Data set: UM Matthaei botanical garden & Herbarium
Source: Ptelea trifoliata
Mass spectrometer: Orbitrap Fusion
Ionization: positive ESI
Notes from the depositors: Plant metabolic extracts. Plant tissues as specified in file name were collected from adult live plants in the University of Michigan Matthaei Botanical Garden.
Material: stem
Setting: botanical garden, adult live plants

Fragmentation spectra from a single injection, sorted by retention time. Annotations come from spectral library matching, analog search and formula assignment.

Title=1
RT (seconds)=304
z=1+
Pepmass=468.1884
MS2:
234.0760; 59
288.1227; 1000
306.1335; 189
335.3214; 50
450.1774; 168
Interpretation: Likely formula C22H29NO10 ([M+H]+, ion C22H30NO10+). Likely class: Quinolines and derivatives. (p = 0.93).
Peak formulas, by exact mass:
450.1774 C22H28NO9+ (loss of H2O)
306.1335 C16H20NO5+ (loss of C6H10O5)
288.1227 C16H18NO4+ (loss of C6H12O6)
234.0760 C12H12NO4+

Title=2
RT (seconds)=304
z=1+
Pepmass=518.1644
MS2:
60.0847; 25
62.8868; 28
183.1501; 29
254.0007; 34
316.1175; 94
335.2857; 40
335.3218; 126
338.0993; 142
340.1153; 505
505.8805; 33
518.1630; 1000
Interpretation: Likely formula C23H29NO11 ([M+Na]+, ion C23H29NNaO11+). Likely class: Quinolines and derivatives. Another ion of the same compound would help confirm this. (p = 0.92).
Peak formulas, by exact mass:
518.1630 C23H29NNaO11+ (precursor)
340.1153 C17H19NNaO5+ (loss of C6H10O6)
338.0993 C17H17NNaO5+ (loss of C6H12O6)

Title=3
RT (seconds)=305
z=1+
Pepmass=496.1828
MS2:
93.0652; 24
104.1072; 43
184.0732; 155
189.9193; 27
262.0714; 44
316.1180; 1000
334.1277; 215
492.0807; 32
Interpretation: Likely formula C23H29NO11 ([M+H]+, ion C23H30NO11+). (p = 0.96).
Peak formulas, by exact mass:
334.1277 C17H20NO6+ (loss of C6H10O5)
316.1180 C17H18NO5+ (loss of C6H12O6)
262.0714 C13H12NO5+
184.0732 C9H12O4+•
104.1072 C5H14NO+

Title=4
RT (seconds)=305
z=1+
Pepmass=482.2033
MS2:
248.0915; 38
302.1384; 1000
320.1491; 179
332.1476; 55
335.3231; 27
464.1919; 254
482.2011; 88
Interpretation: Likely formula C23H31NO10 ([M+H]+, ion C23H32NO10+). Likely class: Quinolines and derivatives. (p = 0.92).
Peak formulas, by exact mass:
482.2011 C23H32NO10+ (precursor)
464.1919 C23H30NO9+ (loss of H2O)
320.1491 C17H22NO5+ (loss of C6H10O5)
302.1384 C17H20NO4+ (loss of C6H12O6)

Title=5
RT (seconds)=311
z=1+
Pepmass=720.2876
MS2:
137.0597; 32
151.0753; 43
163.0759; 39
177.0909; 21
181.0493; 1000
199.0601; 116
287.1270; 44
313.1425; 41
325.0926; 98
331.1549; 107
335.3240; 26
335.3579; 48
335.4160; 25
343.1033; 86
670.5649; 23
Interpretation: Likely formula C35H42O15 ([M+NH4]+, ion C35H46NO15+). (p = 0.98).
Structure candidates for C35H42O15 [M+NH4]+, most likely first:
COc1cc(C2Oc3c(OC)cc(CCCO)cc3C2COC2OC(COC(=O)c3cc(OC)c(O)c(OC)c3)C(O)C(O)C2O)ccc1O (in silico): 0.15
COc1cc(C2Oc3c(OC)cc(CCCO)cc3C2CO)ccc1OC1OC(COC(=O)c2cc(OC)c(O)c(OC)c2)C(O)C(O)C1O (in silico): 0.06
other: 0.79
Peak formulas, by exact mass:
343.1033 C15H19O9+
331.1549 C19H23O5+
325.0926 C15H17O8+
313.1425 C19H21O4+
287.1270 C17H19O4+
199.0601 C9H11O5+
181.0493 C9H9O4+
151.0753 C9H11O2+

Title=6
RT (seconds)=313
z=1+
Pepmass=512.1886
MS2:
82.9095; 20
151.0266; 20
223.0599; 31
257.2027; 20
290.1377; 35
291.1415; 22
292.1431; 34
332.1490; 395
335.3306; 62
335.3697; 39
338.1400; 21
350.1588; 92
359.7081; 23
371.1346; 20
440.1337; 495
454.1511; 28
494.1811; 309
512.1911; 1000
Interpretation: Best formula C25H31NO9 as [M+Na]+; not identified further.
Peak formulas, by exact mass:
512.1911 C25H31NNaO9+ (precursor)
494.1811 C25H29NNaO8+ (loss of H2O)
371.1346 C17H23O9+ (loss of C8H8NNa)
338.1400 C20H20NO4+ (loss of C5H11NaO5)
332.1490 C18H22NO5+ (loss of C7H9NaO4)
291.1415 C11H24NaO7+
223.0599 C11H11O5+

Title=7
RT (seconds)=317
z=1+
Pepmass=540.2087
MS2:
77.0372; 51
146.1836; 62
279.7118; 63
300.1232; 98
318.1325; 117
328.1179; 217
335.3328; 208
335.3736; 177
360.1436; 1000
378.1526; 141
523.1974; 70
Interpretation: Likely formula C25H33NO12 ([M+H]+, ion C25H34NO12+). (p = 0.91).
Peak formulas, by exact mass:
378.1526 C16H26O10+•
360.1436 C19H22NO6+ (loss of C6H12O6)
328.1179 C18H18NO5+
318.1325 C17H20NO5+
300.1232 C17H18NO4+

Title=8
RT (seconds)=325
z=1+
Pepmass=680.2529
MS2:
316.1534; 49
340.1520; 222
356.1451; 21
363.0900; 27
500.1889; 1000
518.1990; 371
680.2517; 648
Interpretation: Likely formula C30H43NO15 ([M+Na]+, ion C30H43NNaO15+). (p = 0.97).
Structure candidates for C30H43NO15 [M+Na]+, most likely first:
CC(CCc1ccc(O)c(O)c1)NCCc1ccc(OC(=O)C(O)C(O)C(OC2OC(CO)C(O)C(O)C2O)C(O)CO)c(O)c1: 0.13
OCC1OC(CO)(OC2OC(COC3OC(C(C#Cc4ccccc4)N4CCCC4)C(O)C(O)C3O)C(O)C(O)C2O)C(O)C1O: 0.13
other: 0.74
Peak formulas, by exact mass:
680.2517 C30H43NNaO15+ (precursor)
518.1990 C24H33NNaO10+ (loss of C6H10O5)
500.1889 C24H31NNaO9+ (loss of C6H12O6)
340.1520 C18H23NNaO4+

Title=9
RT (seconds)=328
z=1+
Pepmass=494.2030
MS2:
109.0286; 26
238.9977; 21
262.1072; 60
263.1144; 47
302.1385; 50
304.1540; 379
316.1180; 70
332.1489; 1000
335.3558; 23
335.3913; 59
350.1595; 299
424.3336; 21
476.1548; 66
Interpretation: The ion is C24H32NO10+. (p = 0.97).
Peak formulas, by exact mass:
350.1595 C18H24NO6+ (loss of C6H8O4)
332.1489 C18H22NO5+ (loss of C6H10O5)
316.1180 C17H18NO5+ (loss of C7H14O5)
304.1540 C17H22NO4+ (loss of C7H10O6)
302.1385 C17H20NO4+ (loss of C7H12O6)
262.1072 C14H16NO4+

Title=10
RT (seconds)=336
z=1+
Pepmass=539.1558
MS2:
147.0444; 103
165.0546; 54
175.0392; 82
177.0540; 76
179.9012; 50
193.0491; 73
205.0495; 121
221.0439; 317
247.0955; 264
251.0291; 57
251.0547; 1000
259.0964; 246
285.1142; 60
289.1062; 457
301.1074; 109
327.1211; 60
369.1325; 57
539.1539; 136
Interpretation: No confident match or formula.

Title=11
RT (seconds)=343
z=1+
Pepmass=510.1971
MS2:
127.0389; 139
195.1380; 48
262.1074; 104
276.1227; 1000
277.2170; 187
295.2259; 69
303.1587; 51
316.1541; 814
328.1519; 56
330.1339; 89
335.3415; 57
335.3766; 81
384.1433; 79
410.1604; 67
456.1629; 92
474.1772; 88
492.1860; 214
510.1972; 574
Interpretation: Ion formula probably C24H32NO11+. (p = 0.66).
Peak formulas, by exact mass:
510.1972 C24H32NO11+ (precursor)
492.1860 C24H30NO10+ (loss of H2O)
474.1772 C24H28NO9+ (loss of 2 H2O)
410.1604 C23H24NO6+ (loss of CH8O5)
384.1433 C21H22NO6+ (loss of C3H10O5)
330.1339 C18H20NO5+ (loss of C6H12O6)
316.1541 C18H22NO4+ (loss of C6H10O7)
303.1587 C18H23O4+
277.2170 C18H29O2+
276.1227 C15H18NO4+
262.1074 C14H16NO4+
195.1380 C12H19O2+
127.0389 C6H7O3+

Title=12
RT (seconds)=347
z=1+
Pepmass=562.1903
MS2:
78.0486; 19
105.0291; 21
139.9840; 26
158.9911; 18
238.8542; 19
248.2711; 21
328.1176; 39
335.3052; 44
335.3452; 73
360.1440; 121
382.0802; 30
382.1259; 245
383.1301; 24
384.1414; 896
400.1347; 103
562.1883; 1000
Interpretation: No confident match or formula.

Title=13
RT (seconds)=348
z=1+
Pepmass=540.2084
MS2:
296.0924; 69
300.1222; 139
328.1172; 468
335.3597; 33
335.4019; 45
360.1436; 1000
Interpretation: Likely formula C25H33NO12 ([M+H]+, ion C25H34NO12+). (p = 0.94).
Peak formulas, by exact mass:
360.1436 C19H22NO6+ (loss of C6H12O6)
328.1172 C18H18NO5+
300.1222 C17H18NO4+
296.0924 C17H14NO4+

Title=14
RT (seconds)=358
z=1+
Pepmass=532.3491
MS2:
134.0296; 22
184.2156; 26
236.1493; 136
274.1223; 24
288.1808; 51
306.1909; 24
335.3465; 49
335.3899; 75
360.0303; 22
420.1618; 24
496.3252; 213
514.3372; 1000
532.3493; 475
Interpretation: Level 4: C27H49NO9 | [M+H]+.
Peak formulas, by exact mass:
532.3493 C27H50NO9+ (precursor)
514.3372 C27H48NO8+ (loss of H2O)
496.3252 C27H46NO7+ (loss of 2 H2O)
288.1808 C14H26NO5+
236.1493 C10H22NO5+

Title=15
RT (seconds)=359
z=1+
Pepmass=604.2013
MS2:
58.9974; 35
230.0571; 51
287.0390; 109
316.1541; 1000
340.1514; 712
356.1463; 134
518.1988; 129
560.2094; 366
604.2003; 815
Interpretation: Likely formula C27H35NO13 ([M+Na]+, ion C27H35NNaO13+). (p = 0.94).
Peak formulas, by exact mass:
604.2003 C27H35NNaO13+ (precursor)
560.2094 C26H35NNaO11+ (loss of CO2)
518.1988 C24H33NNaO10+ (loss of C3H2O3)
356.1463 C18H23NNaO5+
340.1514 C18H23NNaO4+
316.1541 C18H22NO4+
230.0571 C14H9NNaO+

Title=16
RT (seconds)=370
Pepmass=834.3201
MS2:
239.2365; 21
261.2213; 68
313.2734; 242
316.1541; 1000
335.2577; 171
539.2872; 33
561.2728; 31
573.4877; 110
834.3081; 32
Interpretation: No confident match or formula.

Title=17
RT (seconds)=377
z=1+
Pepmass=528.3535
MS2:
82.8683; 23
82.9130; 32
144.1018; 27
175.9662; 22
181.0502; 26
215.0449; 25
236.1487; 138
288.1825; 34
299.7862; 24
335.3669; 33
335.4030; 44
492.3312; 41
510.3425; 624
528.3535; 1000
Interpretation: Ion formula probably C28H50NO8+. Another ion of the same compound would help confirm this. (p = 0.75).
Peak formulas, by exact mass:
528.3535 C28H50NO8+ (precursor)
510.3425 C28H48NO7+ (loss of H2O)
492.3312 C28H46NO6+ (loss of 2 H2O)
335.3669 C24H47+ (loss of C4H3NO8)
236.1487 C10H22NO5+
181.0502 C9H9O4+
144.1018 C7H14NO2+

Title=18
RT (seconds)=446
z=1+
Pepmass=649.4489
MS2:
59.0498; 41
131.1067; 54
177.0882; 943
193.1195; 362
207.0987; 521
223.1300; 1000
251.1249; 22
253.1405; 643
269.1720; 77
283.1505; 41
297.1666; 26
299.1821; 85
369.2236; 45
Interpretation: No annotation.

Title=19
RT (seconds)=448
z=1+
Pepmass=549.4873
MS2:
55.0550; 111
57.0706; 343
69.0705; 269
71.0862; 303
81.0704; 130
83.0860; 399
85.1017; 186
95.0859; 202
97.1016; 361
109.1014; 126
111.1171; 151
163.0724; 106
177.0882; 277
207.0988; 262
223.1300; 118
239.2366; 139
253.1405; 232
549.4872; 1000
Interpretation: The ion is C35H65O4+. (p = 0.97).
Peak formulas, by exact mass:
549.4872 C35H65O4+ (precursor)
239.2366 C16H31O+
111.1171 C8H15+
109.1014 C8H13+
97.1016 C7H13+
95.0859 C7H11+
85.1017 C6H13+
83.0860 C6H11+
81.0704 C6H9+
71.0862 C5H11+
69.0705 C5H9+
57.0706 C4H9+
55.0550 C4H7+

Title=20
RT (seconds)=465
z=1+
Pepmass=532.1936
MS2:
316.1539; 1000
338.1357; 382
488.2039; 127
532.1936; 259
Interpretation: Likely formula C28H31NO8 ([M+Na]+, ion C28H31NNaO8+). (p = 0.99).
Peak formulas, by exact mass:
532.1936 C28H31NNaO8+ (precursor)
488.2039 C27H31NNaO6+ (loss of CO2)
338.1357 C18H21NNaO4+ (loss of C10H10O4)

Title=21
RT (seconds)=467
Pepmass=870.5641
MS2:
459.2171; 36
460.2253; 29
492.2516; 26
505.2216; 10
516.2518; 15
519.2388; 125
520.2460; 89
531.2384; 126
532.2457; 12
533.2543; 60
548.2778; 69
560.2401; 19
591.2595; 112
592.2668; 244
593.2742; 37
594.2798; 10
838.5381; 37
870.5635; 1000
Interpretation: No annotation.

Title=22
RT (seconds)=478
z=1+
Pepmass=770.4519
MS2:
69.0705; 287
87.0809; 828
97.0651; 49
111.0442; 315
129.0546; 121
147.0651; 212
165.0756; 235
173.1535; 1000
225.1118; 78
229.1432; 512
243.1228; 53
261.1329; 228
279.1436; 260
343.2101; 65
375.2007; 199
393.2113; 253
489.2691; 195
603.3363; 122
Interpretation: Level 2: Hormonemate | C36H64O16 | [M+NH4]+ | CCC(C)C(O)C(=O)OC(C(=O)OC(C(=O)OC(C(=O)OC(C(=O)OCC(O)C(O)C(O)C(O)CO)C(C)CC)C(C)CC)C(C)CC)C(C)CC.
Peak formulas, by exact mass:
489.2691 C24H41O10+
393.2113 C18H33O9+
375.2007 C18H31O8+
343.2101 C18H31O6+ from *C(=O)C(OC(=O)C(OC(=O)C(O)C(C)CC)C(C)CC)C(C)CC
279.1436 C12H23O7+ from *C(C(=O)OCC(O)C(O)C(O)C(O)CO)C(C)CC
261.1329 C12H21O6+
243.1228 C12H19O5+
229.1432 C12H21O4+ from *C(=O)C(OC(=O)C(O)C(C)CC)C(C)CC
173.1535 C10H21O2+
165.0756 C6H13O5+ from *CC(O)C(O)C(O)C(O)CO
147.0651 C6H11O4+
129.0546 C6H9O3+
111.0442 C6H7O2+
97.0651 C6H9O+
87.0809 C5H11O+ from *C(O)C(C)CC
69.0705 C5H9+
